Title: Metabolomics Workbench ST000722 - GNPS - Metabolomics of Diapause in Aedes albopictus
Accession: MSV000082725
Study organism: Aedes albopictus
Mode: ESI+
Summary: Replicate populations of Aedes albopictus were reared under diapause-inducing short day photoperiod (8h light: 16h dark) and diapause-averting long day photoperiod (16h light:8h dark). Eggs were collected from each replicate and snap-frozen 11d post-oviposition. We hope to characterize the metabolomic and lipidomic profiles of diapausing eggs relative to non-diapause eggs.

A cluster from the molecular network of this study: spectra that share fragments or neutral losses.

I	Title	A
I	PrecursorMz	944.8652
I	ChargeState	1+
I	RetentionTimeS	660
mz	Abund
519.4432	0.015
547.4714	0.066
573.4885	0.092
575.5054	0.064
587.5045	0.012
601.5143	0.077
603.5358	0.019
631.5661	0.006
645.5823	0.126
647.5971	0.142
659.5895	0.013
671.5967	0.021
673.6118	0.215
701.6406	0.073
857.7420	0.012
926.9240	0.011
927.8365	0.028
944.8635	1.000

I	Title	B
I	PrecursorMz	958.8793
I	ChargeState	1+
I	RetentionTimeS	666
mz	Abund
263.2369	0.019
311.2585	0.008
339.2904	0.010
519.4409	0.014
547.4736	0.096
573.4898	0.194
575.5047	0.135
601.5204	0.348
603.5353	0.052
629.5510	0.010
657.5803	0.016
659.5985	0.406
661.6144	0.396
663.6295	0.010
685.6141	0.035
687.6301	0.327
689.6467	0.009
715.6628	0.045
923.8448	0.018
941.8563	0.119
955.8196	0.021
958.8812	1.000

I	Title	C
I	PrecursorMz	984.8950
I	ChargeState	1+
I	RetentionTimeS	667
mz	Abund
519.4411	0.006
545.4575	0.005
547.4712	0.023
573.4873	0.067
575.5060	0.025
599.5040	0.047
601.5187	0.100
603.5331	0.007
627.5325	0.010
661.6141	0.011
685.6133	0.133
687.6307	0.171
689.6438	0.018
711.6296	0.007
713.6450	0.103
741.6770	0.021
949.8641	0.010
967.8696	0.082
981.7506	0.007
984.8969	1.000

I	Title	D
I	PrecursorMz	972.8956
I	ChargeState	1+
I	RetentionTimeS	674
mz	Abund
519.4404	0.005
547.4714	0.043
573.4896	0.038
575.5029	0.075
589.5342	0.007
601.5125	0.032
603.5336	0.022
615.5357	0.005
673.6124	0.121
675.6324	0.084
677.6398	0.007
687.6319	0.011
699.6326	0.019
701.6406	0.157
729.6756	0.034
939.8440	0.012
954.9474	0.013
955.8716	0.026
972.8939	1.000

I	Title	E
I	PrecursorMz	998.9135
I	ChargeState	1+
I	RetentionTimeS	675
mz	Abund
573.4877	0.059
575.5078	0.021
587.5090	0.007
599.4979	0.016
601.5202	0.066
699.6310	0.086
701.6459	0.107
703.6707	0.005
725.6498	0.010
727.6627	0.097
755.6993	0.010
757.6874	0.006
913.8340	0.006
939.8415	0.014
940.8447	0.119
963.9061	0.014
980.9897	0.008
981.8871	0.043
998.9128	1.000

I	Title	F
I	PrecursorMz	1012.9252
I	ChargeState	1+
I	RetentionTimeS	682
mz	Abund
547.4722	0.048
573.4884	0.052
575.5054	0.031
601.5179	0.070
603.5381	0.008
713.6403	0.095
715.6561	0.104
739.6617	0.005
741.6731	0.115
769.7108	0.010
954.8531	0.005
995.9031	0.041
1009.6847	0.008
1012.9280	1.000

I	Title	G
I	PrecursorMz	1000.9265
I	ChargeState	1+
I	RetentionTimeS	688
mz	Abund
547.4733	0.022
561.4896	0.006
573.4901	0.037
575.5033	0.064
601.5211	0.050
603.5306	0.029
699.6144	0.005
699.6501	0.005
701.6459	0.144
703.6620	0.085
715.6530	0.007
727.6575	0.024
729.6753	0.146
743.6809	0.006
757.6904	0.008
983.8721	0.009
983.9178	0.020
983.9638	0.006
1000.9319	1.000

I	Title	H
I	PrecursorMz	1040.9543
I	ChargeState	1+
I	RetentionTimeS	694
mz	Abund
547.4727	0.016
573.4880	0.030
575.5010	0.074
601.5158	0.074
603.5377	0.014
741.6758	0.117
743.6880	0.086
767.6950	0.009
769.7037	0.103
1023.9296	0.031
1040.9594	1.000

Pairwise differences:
G to F: +11.9988, +C
G to H: +40.0279, +C3H4
B to F: +54.0459, +C4H6
A to F: +68.0600, +C5H8
D to F: +40.0296, +C3H4
C to F: +28.0303, +C2H4
E to F: +14.0118, +CH2

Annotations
G: [M+NH4]+ of TG 61:3, C64H118O6 (rule-based lipid annotation). Only the total of carbons and double bonds is known.
F: triacylglycerol; TG 62:4; C65H118O6; [M+NH4]+.
H: Ion C67H126NO6+, likely [M+NH4]+ of C67H122O6; structure open. Class: Glycerolipids.
B: triacylglycerol; TG 58:3; C61H112O6; [M+NH4]+. Only the total of carbons and double bonds is known.
A: Lipid: TG 57:3 (C60H110O6, [M+NH4]+). Sum composition; the individual chains are not resolved.
D: Lipid: TG 59:3 (C62H114O6, [M+NH4]+).
C: [M+NH4]+ of TG 60:4, C63H114O6 (rule-based lipid annotation). Only the total of carbons and double bonds is known.
E: Level 3: TG 61:4 | C64H116O6 | [M+NH4]+.
